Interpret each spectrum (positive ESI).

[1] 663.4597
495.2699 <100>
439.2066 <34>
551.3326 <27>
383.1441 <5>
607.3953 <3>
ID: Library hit: Tris(2,4-di-tert-butylphenyl)phosphate; C42H63O4P; [M+H]+; CC(C)(C)c1ccc(OP(=O)(Oc2ccc(C(C)(C)C)cc2C(C)(C)C)Oc2ccc(C(C)(C)C)cc2C(C)(C)C)c(C(C)(C)C)c1. Belongs to Organic acids and derivatives / Organic phosphoric acids and derivatives. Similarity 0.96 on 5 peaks. tR 62.2 min.
Annotated peaks: 383.1441: C22H24O4P+; 439.2066: C26H32O4P+; 495.2699: C30H40O4P+; 551.3326: C34H48O4P+; 607.3953: C38H56O4P+ (loss of C4H8)

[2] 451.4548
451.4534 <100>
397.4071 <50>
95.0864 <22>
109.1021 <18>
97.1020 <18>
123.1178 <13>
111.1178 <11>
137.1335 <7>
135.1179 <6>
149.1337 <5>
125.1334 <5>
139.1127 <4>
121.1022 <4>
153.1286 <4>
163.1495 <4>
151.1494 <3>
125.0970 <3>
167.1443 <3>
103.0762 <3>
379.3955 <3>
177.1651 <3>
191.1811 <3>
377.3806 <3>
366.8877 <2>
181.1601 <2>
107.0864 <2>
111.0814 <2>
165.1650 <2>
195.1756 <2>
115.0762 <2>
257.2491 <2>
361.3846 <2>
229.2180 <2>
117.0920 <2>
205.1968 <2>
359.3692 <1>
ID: Level 4: C30H59O2+. tR 62.7 min.
Annotated peaks: 95.0864: C7H11+; 97.1020: C7H13+; 103.0762: C5H11O2+; 107.0864: C8H11+; 109.1021: C8H13+; 111.0814: C7H11O+; 111.1178: C8H15+; 121.1022: C9H13+; 123.1178: C9H15+; 125.0970: C8H13O+; 125.1334: C9H17+; 135.1179: C10H15+; 137.1335: C10H17+; 139.1127: C9H15O+; 149.1337: C11H17+; 151.1494: C11H19+; 153.1286: C10H17O+; 163.1495: C12H19+; 165.1650: C12H21+; 167.1443: C11H19O+; 177.1651: C13H21+; 181.1601: C12H21O+; 191.1811: C14H23+; 377.3806: C26H49O+ (loss of C4H10O); 379.3955: C26H51O+ (loss of C4H8O); 397.4071: C26H53O2+ (loss of C4H6); 451.4534: precursor

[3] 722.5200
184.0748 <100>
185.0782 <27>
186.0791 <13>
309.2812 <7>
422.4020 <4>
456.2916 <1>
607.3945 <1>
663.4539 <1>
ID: Composition C41H73NO7P+; not identified further. Likely class: Glycerophospholipids. tR 63.5 min.
Annotated peaks: 184.0748: C5H15NO4P+; 309.2812: C20H37O2+; 422.4020: C27H52NO2+

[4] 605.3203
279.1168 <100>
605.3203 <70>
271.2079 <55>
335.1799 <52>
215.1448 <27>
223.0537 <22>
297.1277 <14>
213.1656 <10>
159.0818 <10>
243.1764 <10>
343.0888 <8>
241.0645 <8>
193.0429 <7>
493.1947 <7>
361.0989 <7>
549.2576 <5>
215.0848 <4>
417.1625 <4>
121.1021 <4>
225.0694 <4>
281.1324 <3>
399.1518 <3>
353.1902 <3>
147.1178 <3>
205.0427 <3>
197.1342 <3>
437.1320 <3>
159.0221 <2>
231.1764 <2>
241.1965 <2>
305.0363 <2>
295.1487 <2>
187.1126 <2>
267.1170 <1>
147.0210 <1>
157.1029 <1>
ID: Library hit: Bis (2,4-di-tert-butylphenyl) pentaerythritol diphosphite; C33H50O6P2; [M+H]+; CC(C)(C)c1ccc(OP2OCC3(CO2)COP(Oc2ccc(C(C)(C)C)cc2C(C)(C)C)OC3)c(C(C)(C)C)c1. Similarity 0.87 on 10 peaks. tR 63.7 min.
Annotated peaks: 159.0818: C11H11O+; 213.1656: C16H21+; 215.1448: C15H19O+; 223.0537: C11H12O3P+; 243.1764: C17H23O+; 271.2079: C19H27O+; 279.1168: C15H20O3P+; 335.1799: C19H28O3P+; 605.3203: precursor

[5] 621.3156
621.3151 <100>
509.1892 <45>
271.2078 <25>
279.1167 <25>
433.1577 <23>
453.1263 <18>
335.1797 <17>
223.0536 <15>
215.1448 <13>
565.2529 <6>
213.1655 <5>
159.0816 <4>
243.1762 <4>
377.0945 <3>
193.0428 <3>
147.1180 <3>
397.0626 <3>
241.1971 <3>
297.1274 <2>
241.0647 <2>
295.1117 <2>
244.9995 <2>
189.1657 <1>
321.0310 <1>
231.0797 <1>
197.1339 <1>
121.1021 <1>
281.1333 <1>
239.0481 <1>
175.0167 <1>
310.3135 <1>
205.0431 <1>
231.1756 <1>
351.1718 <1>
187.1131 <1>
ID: C33H51O7P2+; most likely C33H50O7P2 as [M+H]+. No structure assigned. Likely class: Benzene and substituted derivatives. tR 61.0 min.
Chance of each structure for C33H50O7P2 [M+H]+: CC(C)(C)c1ccc(OP2OCC3(CO2)COP(=O)(Oc2ccc(C(C)(C)C)cc2C(C)(C)C)OC3)c(C(C)(C)C)c1, p=0.30; CC(C)(C)c1ccc(OP2(=O)OCC3(CO2)COP(=O)(c2ccc(C(C)(C)C)cc2C(C)(C)C)OC3)c(C(C)(C)C)c1 (in silico), p=0.04; none of these, p=0.66
Annotated peaks: 147.1180: C11H15+; 159.0816: C11H11O+; 213.1655: C16H21+; 215.1448: C15H19O+; 223.0536: C11H12O3P+; 241.0647: C11H14O4P+; 241.1971: C18H25+; 243.1762: C17H23O+; 271.2078: C19H27O+; 279.1167: C15H20O3P+; 297.1274: C15H22O4P+; 335.1797: C19H28O3P+; 377.0945: C15H23O7P2+; 397.0626: C17H19O7P2+; 433.1577: C19H31O7P2+; 453.1263: C21H27O7P2+; 509.1892: C25H35O7P2+; 565.2529: C29H43O7P2+ (loss of C4H8); 621.3151: precursor

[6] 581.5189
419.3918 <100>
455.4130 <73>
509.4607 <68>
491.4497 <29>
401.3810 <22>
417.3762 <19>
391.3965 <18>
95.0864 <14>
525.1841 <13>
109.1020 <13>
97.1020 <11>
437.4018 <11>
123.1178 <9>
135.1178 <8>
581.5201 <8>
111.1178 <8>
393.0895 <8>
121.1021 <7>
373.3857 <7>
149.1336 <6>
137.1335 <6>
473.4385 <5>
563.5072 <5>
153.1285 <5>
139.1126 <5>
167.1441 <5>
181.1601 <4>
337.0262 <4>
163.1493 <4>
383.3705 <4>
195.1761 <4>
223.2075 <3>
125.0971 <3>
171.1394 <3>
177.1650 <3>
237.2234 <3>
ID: Tentative composition C36H69O5+. tR 60.7 min.
Annotated peaks: 95.0864: C7H11+; 97.1020: C7H13+; 109.1020: C8H13+; 111.1178: C8H15+; 121.1021: C9H13+; 123.1178: C9H15+; 135.1178: C10H15+; 137.1335: C10H17+; 139.1126: C9H15O+; 149.1336: C11H17+; 153.1285: C10H17O+; 163.1493: C12H19+; 167.1441: C11H19O+; 181.1601: C12H21O+; 373.3857: C27H49+; 391.3965: C27H51O+; 419.3918: C28H51O2+; 437.4018: C28H53O3+; 455.4130: C28H55O4+; 491.4497: C32H59O3+ (loss of C4H10O2); 509.4607: C32H61O4+ (loss of C4H8O); 563.5072: C36H67O4+ (loss of H2O); 581.5201: precursor

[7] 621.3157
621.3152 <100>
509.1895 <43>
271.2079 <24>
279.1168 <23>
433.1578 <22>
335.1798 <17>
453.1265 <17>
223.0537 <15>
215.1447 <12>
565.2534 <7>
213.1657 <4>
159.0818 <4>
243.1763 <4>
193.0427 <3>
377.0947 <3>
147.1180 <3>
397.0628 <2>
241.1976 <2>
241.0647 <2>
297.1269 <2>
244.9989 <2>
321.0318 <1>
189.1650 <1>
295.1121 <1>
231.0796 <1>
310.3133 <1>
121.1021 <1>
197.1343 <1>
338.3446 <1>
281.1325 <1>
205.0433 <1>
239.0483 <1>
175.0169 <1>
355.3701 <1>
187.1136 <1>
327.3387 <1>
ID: C33H51O7P2+; most likely C33H50O7P2 as [M+H]+. No structure assigned. Likely class: Benzene and substituted derivatives. tR 64.3 min.
Chance of each structure for C33H50O7P2 [M+H]+: CC(C)(C)c1ccc(OP2OCC3(CO2)COP(=O)(Oc2ccc(C(C)(C)C)cc2C(C)(C)C)OC3)c(C(C)(C)C)c1, p=0.30; CC(C)(C)c1ccc(OP2(=O)OCC3(CO2)COP(=O)(c2ccc(C(C)(C)C)cc2C(C)(C)C)OC3)c(C(C)(C)C)c1 (in silico), p=0.04; none of these, p=0.66
Annotated peaks: 147.1180: C11H15+; 159.0818: C11H11O+; 213.1657: C16H21+; 215.1447: C15H19O+; 223.0537: C11H12O3P+; 241.0647: C11H14O4P+; 241.1976: C18H25+; 243.1763: C17H23O+; 271.2079: C19H27O+; 279.1168: C15H20O3P+; 335.1798: C19H28O3P+; 377.0947: C15H23O7P2+; 397.0628: C17H19O7P2+; 433.1578: C19H31O7P2+; 453.1265: C21H27O7P2+; 509.1895: C25H35O7P2+; 565.2534: C29H43O7P2+ (loss of C4H8); 621.3152: precursor

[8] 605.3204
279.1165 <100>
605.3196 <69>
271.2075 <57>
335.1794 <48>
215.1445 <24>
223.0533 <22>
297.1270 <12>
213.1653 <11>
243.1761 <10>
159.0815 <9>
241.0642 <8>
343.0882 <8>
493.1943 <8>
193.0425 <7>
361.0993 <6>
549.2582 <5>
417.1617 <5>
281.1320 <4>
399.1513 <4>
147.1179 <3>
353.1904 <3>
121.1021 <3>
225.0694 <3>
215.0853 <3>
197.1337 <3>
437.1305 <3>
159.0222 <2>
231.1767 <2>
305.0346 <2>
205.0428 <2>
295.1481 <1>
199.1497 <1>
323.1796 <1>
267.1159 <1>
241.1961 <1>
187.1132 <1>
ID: Putatively Bis (2,4-di-tert-butylphenyl) pentaerythritol diphosphite (C33H50O6P2, [M+H]+): C1OP(Oc2ccc(C(C)(C)C)cc2C(C)(C)C)OCC12COP(Oc1ccc(C(C)(C)C)cc1C(C)(C)C)OC2. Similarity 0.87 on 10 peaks. tR 64.8 min.
Annotated peaks: 159.0815: C11H11O+; 213.1653: C16H21+; 215.1445: C15H19O+; 223.0533: C11H12O3P+; 243.1761: C17H23O+; 271.2075: C19H27O+; 279.1165: C15H20O3P+; 335.1794: C19H28O3P+; 605.3196: precursor

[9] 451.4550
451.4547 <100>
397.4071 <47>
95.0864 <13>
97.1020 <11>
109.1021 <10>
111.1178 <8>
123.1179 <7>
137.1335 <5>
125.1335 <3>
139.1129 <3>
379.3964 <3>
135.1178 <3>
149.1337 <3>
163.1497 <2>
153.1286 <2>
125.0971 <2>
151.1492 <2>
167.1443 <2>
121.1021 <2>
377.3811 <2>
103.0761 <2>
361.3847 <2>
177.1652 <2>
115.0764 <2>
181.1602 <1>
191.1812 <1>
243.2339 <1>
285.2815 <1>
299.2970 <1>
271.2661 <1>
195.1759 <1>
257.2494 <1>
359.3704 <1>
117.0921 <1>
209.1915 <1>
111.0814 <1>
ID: Level 4: C30H59O2+. tR 61.4 min.
Annotated peaks: 95.0864: C7H11+; 97.1020: C7H13+; 109.1021: C8H13+; 111.1178: C8H15+; 121.1021: C9H13+; 123.1179: C9H15+; 125.0971: C8H13O+; 125.1335: C9H17+; 135.1178: C10H15+; 137.1335: C10H17+; 139.1129: C9H15O+; 149.1337: C11H17+; 151.1492: C11H19+; 153.1286: C10H17O+; 163.1497: C12H19+; 167.1443: C11H19O+; 377.3811: C26H49O+ (loss of C4H10O); 379.3964: C26H51O+ (loss of C4H8O); 397.4071: C26H53O2+ (loss of C4H6); 451.4547: precursor

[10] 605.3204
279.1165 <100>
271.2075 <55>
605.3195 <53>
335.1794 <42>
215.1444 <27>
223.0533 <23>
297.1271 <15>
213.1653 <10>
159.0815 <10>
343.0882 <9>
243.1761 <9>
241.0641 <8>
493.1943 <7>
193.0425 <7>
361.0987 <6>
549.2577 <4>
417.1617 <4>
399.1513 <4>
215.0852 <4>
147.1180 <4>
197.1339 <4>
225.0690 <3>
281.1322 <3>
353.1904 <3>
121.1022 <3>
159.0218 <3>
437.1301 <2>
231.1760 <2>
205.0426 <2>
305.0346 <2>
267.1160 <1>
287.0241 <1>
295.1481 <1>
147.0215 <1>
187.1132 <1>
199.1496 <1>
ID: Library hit: Bis (2,4-di-tert-butylphenyl) pentaerythritol diphosphite; C33H50O6P2; [M+H]+; CC(C)(C)c1ccc(OP2OCC3(CO2)COP(Oc2ccc(C(C)(C)C)cc2C(C)(C)C)OC3)c(C(C)(C)C)c1. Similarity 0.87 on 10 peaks. tR 62.7 min.
Annotated peaks: 159.0815: C11H11O+; 213.1653: C16H21+; 215.1444: C15H19O+; 223.0533: C11H12O3P+; 243.1761: C17H23O+; 271.2075: C19H27O+; 279.1165: C15H20O3P+; 335.1794: C19H28O3P+; 605.3195: precursor

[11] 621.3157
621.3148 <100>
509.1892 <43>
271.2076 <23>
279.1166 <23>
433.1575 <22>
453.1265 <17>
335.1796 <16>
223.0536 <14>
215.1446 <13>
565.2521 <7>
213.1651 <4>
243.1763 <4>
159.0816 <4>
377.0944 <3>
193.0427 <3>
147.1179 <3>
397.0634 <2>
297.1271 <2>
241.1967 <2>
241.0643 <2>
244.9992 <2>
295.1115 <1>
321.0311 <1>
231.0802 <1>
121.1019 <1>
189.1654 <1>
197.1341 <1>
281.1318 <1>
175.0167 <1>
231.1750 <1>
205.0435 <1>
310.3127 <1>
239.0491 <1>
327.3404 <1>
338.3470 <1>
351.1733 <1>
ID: C33H51O7P2+; most likely C33H50O7P2 as [M+H]+. No structure assigned. Likely class: Benzene and substituted derivatives. tR 62.1 min.
Chance of each structure for C33H50O7P2 [M+H]+: CC(C)(C)c1ccc(OP2OCC3(CO2)COP(=O)(Oc2ccc(C(C)(C)C)cc2C(C)(C)C)OC3)c(C(C)(C)C)c1, p=0.30; CC(C)(C)c1ccc(OP2(=O)OCC3(CO2)COP(=O)(c2ccc(C(C)(C)C)cc2C(C)(C)C)OC3)c(C(C)(C)C)c1 (in silico), p=0.04; none of these, p=0.66
Annotated peaks: 147.1179: C11H15+; 159.0816: C11H11O+; 213.1651: C16H21+; 215.1446: C15H19O+; 223.0536: C11H12O3P+; 241.0643: C11H14O4P+; 241.1967: C18H25+; 243.1763: C17H23O+; 271.2076: C19H27O+; 279.1166: C15H20O3P+; 297.1271: C15H22O4P+; 335.1796: C19H28O3P+; 377.0944: C15H23O7P2+; 397.0634: C17H19O7P2+; 433.1575: C19H31O7P2+; 453.1265: C21H27O7P2+; 509.1892: C25H35O7P2+; 565.2521: C29H43O7P2+ (loss of C4H8); 621.3148: precursor

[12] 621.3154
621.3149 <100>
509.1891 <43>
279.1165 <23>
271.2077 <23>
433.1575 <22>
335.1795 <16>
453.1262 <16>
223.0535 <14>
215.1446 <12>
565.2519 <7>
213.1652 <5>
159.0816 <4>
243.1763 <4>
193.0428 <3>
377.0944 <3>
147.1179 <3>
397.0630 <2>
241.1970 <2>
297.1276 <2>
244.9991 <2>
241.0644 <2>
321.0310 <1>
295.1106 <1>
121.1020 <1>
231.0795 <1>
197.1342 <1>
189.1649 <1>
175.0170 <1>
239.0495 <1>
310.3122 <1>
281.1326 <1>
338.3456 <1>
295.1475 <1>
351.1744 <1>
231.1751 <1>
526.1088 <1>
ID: C33H51O7P2+; most likely C33H50O7P2 as [M+H]+. No structure assigned. Likely class: Benzene and substituted derivatives. tR 63.3 min.
Chance of each structure for C33H50O7P2 [M+H]+: CC(C)(C)c1ccc(OP2OCC3(CO2)COP(=O)(Oc2ccc(C(C)(C)C)cc2C(C)(C)C)OC3)c(C(C)(C)C)c1, p=0.30; CC(C)(C)c1ccc(OP2(=O)OCC3(CO2)COP(=O)(c2ccc(C(C)(C)C)cc2C(C)(C)C)OC3)c(C(C)(C)C)c1 (in silico), p=0.04; none of these, p=0.66
Annotated peaks: 147.1179: C11H15+; 159.0816: C11H11O+; 213.1652: C16H21+; 215.1446: C15H19O+; 223.0535: C11H12O3P+; 241.0644: C11H14O4P+; 241.1970: C18H25+; 243.1763: C17H23O+; 244.9991: C5H11O7P2+; 271.2077: C19H27O+; 279.1165: C15H20O3P+; 297.1276: C15H22O4P+; 335.1795: C19H28O3P+; 377.0944: C15H23O7P2+; 397.0630: C17H19O7P2+; 433.1575: C19H31O7P2+; 453.1262: C21H27O7P2+; 509.1891: C25H35O7P2+; 565.2519: C29H43O7P2+ (loss of C4H8); 621.3149: precursor

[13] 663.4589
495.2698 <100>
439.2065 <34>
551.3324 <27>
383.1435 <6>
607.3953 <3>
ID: Putatively Tris(2,4-di-tert-butylphenyl)phosphate (C42H63O4P, [M+H]+): CC(C)(C)c1ccc(OP(=O)(Oc2ccc(C(C)(C)C)cc2C(C)(C)C)Oc2ccc(C(C)(C)C)cc2C(C)(C)C)c(C(C)(C)C)c1. Belongs to Organic phosphoric acids and derivatives. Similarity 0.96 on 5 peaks. tR 63.3 min.
Annotated peaks: 383.1435: C22H24O4P+; 439.2065: C26H32O4P+; 495.2698: C30H40O4P+; 551.3324: C34H48O4P+; 607.3953: C38H56O4P+ (loss of C4H8)

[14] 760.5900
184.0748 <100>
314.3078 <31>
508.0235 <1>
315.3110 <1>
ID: C42H83NO8P+; most likely C42H82NO8P as [M+H]+. No structure assigned. Likely class: Glycerophospholipids. tR 60.3 min.
Annotated peaks: 184.0748: C5H15NO4P+; 314.3078: C19H40NO2+

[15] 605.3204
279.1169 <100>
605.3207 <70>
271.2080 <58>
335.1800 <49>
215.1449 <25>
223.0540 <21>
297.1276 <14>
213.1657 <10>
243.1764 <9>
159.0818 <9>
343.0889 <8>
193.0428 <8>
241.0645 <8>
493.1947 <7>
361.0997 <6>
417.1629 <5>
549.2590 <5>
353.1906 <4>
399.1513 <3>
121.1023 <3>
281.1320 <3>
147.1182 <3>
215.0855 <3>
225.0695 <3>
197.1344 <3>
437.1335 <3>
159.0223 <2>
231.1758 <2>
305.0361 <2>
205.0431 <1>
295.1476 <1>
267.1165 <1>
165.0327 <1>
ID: Bis (2,4-di-tert-butylphenyl) pentaerythritol diphosphite, C33H50O6P2, [M+H]+, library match (level 2). SMILES CC(C)(C)c1ccc(OP2OCC3(CO2)COP(Oc2ccc(C(C)(C)C)cc2C(C)(C)C)OC3)c(C(C)(C)C)c1. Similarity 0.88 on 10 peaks. tR 61.0 min.
Annotated peaks: 159.0818: C11H11O+; 213.1657: C16H21+; 215.1449: C15H19O+; 223.0540: C11H12O3P+; 243.1764: C17H23O+; 271.2080: C19H27O+; 279.1169: C15H20O3P+; 335.1800: C19H28O3P+; 605.3207: precursor

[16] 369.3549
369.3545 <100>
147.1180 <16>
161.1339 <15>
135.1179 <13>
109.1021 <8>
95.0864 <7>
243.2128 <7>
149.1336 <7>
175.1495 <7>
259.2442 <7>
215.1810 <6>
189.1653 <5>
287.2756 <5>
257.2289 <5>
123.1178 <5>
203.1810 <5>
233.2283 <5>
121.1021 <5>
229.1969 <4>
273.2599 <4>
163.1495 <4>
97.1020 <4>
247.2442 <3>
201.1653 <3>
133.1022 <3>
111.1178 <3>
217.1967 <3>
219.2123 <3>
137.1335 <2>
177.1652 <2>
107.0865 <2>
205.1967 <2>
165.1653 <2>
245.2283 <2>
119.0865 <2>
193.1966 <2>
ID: Composition C27H45+; not identified further. Likely class: Steroids and steroid derivatives. tR 60.6 min.
Annotated peaks: 95.0864: C7H11+; 97.1020: C7H13+; 107.0865: C8H11+; 109.1021: C8H13+; 111.1178: C8H15+; 119.0865: C9H11+; 121.1021: C9H13+; 123.1178: C9H15+; 133.1022: C10H13+; 135.1179: C10H15+; 137.1335: C10H17+; 147.1180: C11H15+; 149.1336: C11H17+; 161.1339: C12H17+; 163.1495: C12H19+; 165.1653: C12H21+; 175.1495: C13H19+; 177.1652: C13H21+; 189.1653: C14H21+; 193.1966: C14H25+; 201.1653: C15H21+; 203.1810: C15H23+; 205.1967: C15H25+; 215.1810: C16H23+; 217.1967: C16H25+; 219.2123: C16H27+; 229.1969: C17H25+; 233.2283: C17H29+; 243.2128: C18H27+; 245.2283: C18H29+; 247.2442: C18H31+; 257.2289: C19H29+; 259.2442: C19H31+; 273.2599: C20H33+ (loss of C7H12); 287.2756: C21H35+ (loss of C6H10); 369.3545: precursor

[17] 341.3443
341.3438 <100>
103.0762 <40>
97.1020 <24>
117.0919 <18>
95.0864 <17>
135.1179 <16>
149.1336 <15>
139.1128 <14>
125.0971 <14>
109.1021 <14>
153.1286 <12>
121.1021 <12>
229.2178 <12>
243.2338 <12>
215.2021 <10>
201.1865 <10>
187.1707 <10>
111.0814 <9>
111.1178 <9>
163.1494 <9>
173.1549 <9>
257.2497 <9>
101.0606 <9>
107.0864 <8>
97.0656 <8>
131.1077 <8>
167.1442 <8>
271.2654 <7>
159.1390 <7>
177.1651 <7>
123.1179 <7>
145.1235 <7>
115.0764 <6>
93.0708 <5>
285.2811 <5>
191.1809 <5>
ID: Composition C22H45O2+; not identified further. Likely class: Fatty Acyls. tR 62.6 min.
Annotated peaks: 93.0708: C7H9+; 95.0864: C7H11+; 97.0656: C6H9O+; 97.1020: C7H13+; 101.0606: C5H9O2+; 103.0762: C5H11O2+; 107.0864: C8H11+; 109.1021: C8H13+; 111.0814: C7H11O+; 111.1178: C8H15+; 115.0764: C6H11O2+; 117.0919: C6H13O2+; 121.1021: C9H13+; 123.1179: C9H15+; 125.0971: C8H13O+; 131.1077: C7H15O2+; 135.1179: C10H15+; 139.1128: C9H15O+; 145.1235: C8H17O2+; 149.1336: C11H17+; 153.1286: C10H17O+; 159.1390: C9H19O2+; 163.1494: C12H19+; 167.1442: C11H19O+; 173.1549: C10H21O2+; 177.1651: C13H21+; 187.1707: C11H23O2+; 201.1865: C12H25O2+; 215.2021: C13H27O2+; 229.2178: C14H29O2+; 243.2338: C15H31O2+ (loss of C7H14); 257.2497: C16H33O2+ (loss of C6H12); 271.2654: C17H35O2+ (loss of C5H10); 285.2811: C18H37O2+ (loss of C4H8); 341.3438: precursor

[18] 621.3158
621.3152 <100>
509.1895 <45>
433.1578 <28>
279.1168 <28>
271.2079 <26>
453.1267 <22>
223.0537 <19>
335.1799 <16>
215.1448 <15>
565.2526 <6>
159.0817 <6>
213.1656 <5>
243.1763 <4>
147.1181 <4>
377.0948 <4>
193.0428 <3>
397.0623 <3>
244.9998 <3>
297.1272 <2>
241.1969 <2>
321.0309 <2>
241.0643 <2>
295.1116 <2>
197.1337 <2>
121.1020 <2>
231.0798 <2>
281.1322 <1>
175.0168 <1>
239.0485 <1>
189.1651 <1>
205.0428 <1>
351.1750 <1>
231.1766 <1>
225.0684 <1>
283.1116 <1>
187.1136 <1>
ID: C33H51O7P2+; most likely C33H50O7P2 as [M+H]+. No structure assigned. Likely class: Benzene and substituted derivatives. tR 60.0 min.
Chance of each structure for C33H50O7P2 [M+H]+: CC(C)(C)c1ccc(OP2OCC3(CO2)COP(=O)(Oc2ccc(C(C)(C)C)cc2C(C)(C)C)OC3)c(C(C)(C)C)c1, p=0.30; CC(C)(C)c1ccc(OP2(=O)OCC3(CO2)COP(=O)(c2ccc(C(C)(C)C)cc2C(C)(C)C)OC3)c(C(C)(C)C)c1 (in silico), p=0.04; none of these, p=0.66
Annotated peaks: 147.1181: C11H15+; 159.0817: C11H11O+; 213.1656: C16H21+; 215.1448: C15H19O+; 223.0537: C11H12O3P+; 241.0643: C11H14O4P+; 241.1969: C18H25+; 243.1763: C17H23O+; 244.9998: C5H11O7P2+; 271.2079: C19H27O+; 279.1168: C15H20O3P+; 297.1272: C15H22O4P+; 321.0309: C11H15O7P2+; 335.1799: C19H28O3P+; 377.0948: C15H23O7P2+; 397.0623: C17H19O7P2+; 433.1578: C19H31O7P2+; 453.1267: C21H27O7P2+; 509.1895: C25H35O7P2+; 565.2526: C29H43O7P2+ (loss of C4H8); 621.3152: precursor

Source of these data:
Species: Mus musculus
MS platform: LTQ Orbitrap Velos
Preparation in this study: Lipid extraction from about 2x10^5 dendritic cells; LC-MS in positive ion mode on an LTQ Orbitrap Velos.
Time: 24 h
Treatment: West Nile virus wild type (WNV-NY)
Material: dendritic cells
Method: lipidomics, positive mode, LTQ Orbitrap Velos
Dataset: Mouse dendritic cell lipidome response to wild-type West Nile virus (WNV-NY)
